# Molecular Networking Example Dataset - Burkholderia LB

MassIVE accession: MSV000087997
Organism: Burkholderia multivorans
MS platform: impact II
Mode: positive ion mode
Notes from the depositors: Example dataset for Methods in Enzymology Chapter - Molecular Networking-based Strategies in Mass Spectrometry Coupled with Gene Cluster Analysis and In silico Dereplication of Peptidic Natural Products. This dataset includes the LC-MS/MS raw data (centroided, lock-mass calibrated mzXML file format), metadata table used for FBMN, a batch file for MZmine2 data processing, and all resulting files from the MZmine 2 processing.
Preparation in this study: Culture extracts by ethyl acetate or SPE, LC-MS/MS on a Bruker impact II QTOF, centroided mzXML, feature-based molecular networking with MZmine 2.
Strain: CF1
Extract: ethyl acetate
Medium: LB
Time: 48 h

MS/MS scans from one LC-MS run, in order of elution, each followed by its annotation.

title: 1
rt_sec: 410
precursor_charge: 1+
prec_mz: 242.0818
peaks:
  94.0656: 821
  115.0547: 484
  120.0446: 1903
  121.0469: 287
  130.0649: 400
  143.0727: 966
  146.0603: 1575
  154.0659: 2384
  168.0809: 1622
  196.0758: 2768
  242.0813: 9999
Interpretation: Best ion formula, uncertain: C14H12NO3+.
Peaks: m/z 94.0656 C6H8N+ | m/z 115.0547 C9H7+ | m/z 120.0446 C7H6NO+ | m/z 130.0649 C9H8N+ | m/z 146.0603 C9H8NO+ loss of C5H4O2 | m/z 154.0659 C11H8N+ loss of C3H4O3 | m/z 168.0809 C12H10N+ loss of C2H2O3 | m/z 196.0758 C13H10NO+ loss of CH2O2 | m/z 242.0813 precursor

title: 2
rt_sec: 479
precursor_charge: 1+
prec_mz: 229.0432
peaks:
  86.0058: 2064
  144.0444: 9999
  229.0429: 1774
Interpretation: Likely formula C12H8N2OS ([M+H]+, ion C12H9N2OS+). Class: Indoles and derivatives.
Structure candidates for C12H8N2OS [M+H]+, most likely first: Indothiazinone, O=C(c1nccs1)c1c[nH]c2ccccc12 0.30 | O=C(c1cncs1)c1c[nH]c2ccccc12 (in silico) 0.06 | not listed 0.64
Peaks: m/z 86.0058 C3H4NS+ | m/z 144.0444 C9H6NO+ loss of C3H3NS | m/z 229.0429 precursor

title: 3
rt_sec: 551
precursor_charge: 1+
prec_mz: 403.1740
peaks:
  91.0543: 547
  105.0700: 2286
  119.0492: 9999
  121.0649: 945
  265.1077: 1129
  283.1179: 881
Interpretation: Likely formula C22H26O7 ([M+H]+, ion C22H27O7+). Class: Benzene and substituted derivatives.
Structure candidates for C22H26O7 [M+H]+, most likely first: Cc1ccc(C2OC3COC(c4ccc(CO)cc4)OC3C(C(O)CO)O2)cc1 (in silico) 0.06 | Cc1ccc(C2OCC3OC(c4ccc(CO)cc4)OC(C(O)CO)C3O2)cc1 (in silico) 0.04 | Cc1ccc(C(=O)OCC(O)C(O)C(O)C2COC(c3ccc(C)cc3)O2)cc1 (in silico) 0.04 | not listed 0.86
Peaks: m/z 91.0543 C7H7+ | m/z 105.0700 C8H9+ | m/z 119.0492 C8H7O+ | m/z 121.0649 C8H9O+ | m/z 265.1077 C14H17O5+ | m/z 283.1179 C14H19O6+

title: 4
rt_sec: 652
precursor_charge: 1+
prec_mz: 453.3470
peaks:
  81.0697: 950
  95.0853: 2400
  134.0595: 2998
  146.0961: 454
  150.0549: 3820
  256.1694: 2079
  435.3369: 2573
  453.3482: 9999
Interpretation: Ion formula C29H45N2O2+; adduct and structure open.
Peaks: m/z 81.0697 C6H9+ | m/z 95.0853 C7H11+ | m/z 134.0595 C8H8NO+ | m/z 146.0961 C10H12N+ | m/z 150.0549 C8H8NO2+ | m/z 256.1694 C17H22NO+ | m/z 435.3369 C29H43N2O+ loss of H2O | m/z 453.3482 precursor

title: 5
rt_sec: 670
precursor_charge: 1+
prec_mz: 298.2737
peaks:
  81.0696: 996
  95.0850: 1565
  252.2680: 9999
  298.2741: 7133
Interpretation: Likely formula C18H35NO2 ([M+H]+, ion C18H36NO2+).
Structure candidates for C18H35NO2 [M+H]+, most likely first: 2-aminooctadec-9-enoic acid, CCCCCCCCC=CCCCCCCC(N)C(=O)O 0.41 | 6-dodecylpiperidine-2-carboxylic acid, CCCCCCCCCCCCC1CCCC(C(=O)O)N1 0.06 | not listed 0.53
Peaks: m/z 81.0696 C6H9+ | m/z 95.0850 C7H11+ | m/z 252.2680 C17H34N+ loss of CH2O2 | m/z 298.2741 precursor

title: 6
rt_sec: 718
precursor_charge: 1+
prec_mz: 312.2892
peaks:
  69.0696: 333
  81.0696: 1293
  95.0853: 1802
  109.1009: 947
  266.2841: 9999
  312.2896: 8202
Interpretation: Likely formula C19H37NO2 ([M+H]+, ion C19H38NO2+). Class: Carboxylic acids and derivatives.
Peaks: m/z 81.0696 C6H9+ | m/z 95.0853 C7H11+ | m/z 109.1009 C8H13+ | m/z 266.2841 C18H36N+ loss of CH2O2 | m/z 312.2896 precursor

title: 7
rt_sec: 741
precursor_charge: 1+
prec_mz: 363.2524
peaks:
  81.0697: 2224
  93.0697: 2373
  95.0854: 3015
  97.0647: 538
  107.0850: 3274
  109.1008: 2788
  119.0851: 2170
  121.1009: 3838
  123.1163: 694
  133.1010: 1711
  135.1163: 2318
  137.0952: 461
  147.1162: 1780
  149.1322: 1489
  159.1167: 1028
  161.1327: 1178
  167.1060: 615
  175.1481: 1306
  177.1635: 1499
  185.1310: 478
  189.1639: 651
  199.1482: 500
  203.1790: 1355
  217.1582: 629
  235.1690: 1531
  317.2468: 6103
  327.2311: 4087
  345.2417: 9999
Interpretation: Ion formula C22H35O4+; adduct and structure open.
Peaks: m/z 81.0697 C6H9+ | m/z 93.0697 C7H9+ | m/z 95.0854 C7H11+ | m/z 97.0647 C6H9O+ | m/z 107.0850 C8H11+ | m/z 109.1008 C8H13+ | m/z 119.0851 C9H11+ | m/z 121.1009 C9H13+ | m/z 123.1163 C9H15+ | m/z 133.1010 C10H13+ | m/z 135.1163 C10H15+ | m/z 137.0952 C9H13O+ | m/z 147.1162 C11H15+ | m/z 149.1322 C11H17+ | m/z 159.1167 C12H15+ | m/z 161.1327 C12H17+ | m/z 167.1060 C10H15O2+ | m/z 175.1481 C13H19+ | m/z 177.1635 C13H21+ | m/z 185.1310 C14H17+ | m/z 189.1639 C14H21+ | m/z 199.1482 C15H19+ | m/z 203.1790 C15H23+ | m/z 217.1582 C15H21O+ | m/z 235.1690 C15H23O2+ | m/z 317.2468 C21H33O2+ loss of CH2O2 | m/z 327.2311 C22H31O2+ loss of 2 H2O | m/z 345.2417 C22H33O3+ loss of H2O

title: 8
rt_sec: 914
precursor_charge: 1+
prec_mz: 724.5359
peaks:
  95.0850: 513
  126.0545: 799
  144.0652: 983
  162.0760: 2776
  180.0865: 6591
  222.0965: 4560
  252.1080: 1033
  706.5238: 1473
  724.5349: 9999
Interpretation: Likely formula C41H73NO9 ([M+H]+, ion C41H74NO9+). Class: Prenol lipids.
Structure candidates for C41H73NO9 [M+H]+, most likely first: Bacteriohopanepentol ether, CC(CC(O)C(O)C(O)C(O)COC1C(N)C(O)C(O)C1(O)CO)C1CCC2(C)C1CCC1(C)C2CCC2C3(C)CCCC(C)(C)C3CCC21C 0.24 | not listed 0.76
Peaks: m/z 95.0850 C7H11+ | m/z 126.0545 C6H8NO2+ | m/z 144.0652 C6H10NO3+ | m/z 162.0760 C6H12NO4+ | m/z 180.0865 C6H14NO5+ | m/z 222.0965 C8H16NO6+ | m/z 252.1080 C9H18NO7+ | m/z 706.5238 C41H72NO8+ loss of H2O | m/z 724.5349 precursor

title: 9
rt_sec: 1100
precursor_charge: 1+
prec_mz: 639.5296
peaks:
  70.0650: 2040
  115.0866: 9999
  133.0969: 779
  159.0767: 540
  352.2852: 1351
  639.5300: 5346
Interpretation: Likely formula C37H70N2O6 ([M+H]+, ion C37H71N2O6+). Class: Carboxylic acids and derivatives.
Peaks: m/z 70.0650 C4H8N+ | m/z 115.0866 C5H11N2O+ | m/z 133.0969 C5H13N2O2+ | m/z 159.0767 C6H11N2O3+ | m/z 352.2852 C21H38NO3+ | m/z 639.5300 precursor

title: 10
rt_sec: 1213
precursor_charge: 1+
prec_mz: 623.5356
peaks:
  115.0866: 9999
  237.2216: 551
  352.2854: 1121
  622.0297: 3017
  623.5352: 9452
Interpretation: Likely formula C37H70N2O5 ([M+H]+, ion C37H71N2O5+). Class: Carboxylic acids and derivatives.
Structure candidates for C37H70N2O5 [M+H]+, most likely first: CCCCCCC=CCCCCCCCC(=O)OC(CCCCCCCC)CCCCCCC(=O)NC(CCCN)C(=O)O 0.30 | CCCCCCC=CCCCCCCCC(=O)OC(CCCCCCC)CCCCCCCC(=O)NC(CCCN)C(=O)O (in silico) 0.07 | CCCCCCCCC=CCCCC(CCCCCCCC(=O)NC(CCCN)C(=O)O)OC(=O)CCCCCCCCC 0.05 | CCCCCC=CCCCCCCCC(=O)OC(CCCCCCCC)CCCCCCCC(=O)NC(CCCN)C(=O)O 0.03 | not listed 0.55
Peaks: m/z 115.0866 C5H11N2O+ | m/z 237.2216 C16H29O+ | m/z 352.2854 C21H38NO3+ | m/z 623.5352 precursor
